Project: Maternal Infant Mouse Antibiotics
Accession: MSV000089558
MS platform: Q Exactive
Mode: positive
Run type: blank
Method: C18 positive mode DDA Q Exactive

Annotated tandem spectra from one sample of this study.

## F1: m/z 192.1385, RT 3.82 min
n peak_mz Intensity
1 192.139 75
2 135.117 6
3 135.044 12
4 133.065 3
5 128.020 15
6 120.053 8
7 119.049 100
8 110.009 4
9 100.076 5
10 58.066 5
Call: Composition C12H18NO+; not identified further. Estimated probability 1.00.
Assigned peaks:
  58.066 C3H8N+
  100.076 C5H10NO+
  119.049 C8H7O+
  135.117 C10H15+
  192.139 C12H18NO+ (precursor)

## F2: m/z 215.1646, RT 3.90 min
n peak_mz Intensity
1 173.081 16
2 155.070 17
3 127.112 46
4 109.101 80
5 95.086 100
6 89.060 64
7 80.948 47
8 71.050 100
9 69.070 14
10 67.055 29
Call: Likely formula C12H22O3 ([M+H]+, ion C12H23O3+). Estimated probability 0.95.
Assigned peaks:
  67.055 C5H7+
  69.070 C5H9+
  71.050 C4H7O+
  95.086 C7H11+
  109.101 C8H13+
  127.112 C8H15O+

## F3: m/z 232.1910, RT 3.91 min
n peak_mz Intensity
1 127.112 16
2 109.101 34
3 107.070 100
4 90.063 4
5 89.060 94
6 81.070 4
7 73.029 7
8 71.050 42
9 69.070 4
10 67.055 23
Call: Composition C12H26NO3+; not identified further. Estimated probability 0.98.
Assigned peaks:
  67.055 C5H7+
  69.070 C5H9+
  71.050 C4H7O+
  73.029 C3H5O2+
  81.070 C6H9+
  107.070 C4H11O3+
  109.101 C8H13+
  127.112 C8H15O+

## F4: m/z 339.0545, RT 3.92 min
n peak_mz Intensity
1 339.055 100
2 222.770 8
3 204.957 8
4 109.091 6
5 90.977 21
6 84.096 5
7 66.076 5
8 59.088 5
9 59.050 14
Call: No annotation.

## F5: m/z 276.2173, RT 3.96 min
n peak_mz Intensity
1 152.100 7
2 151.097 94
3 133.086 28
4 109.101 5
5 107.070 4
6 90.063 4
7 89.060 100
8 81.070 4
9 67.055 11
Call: Ion formula probably C14H30NO4+. Estimated probability 0.83.
Assigned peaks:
  67.055 C5H7+
  109.101 C8H13+
  151.097 C6H15O4+
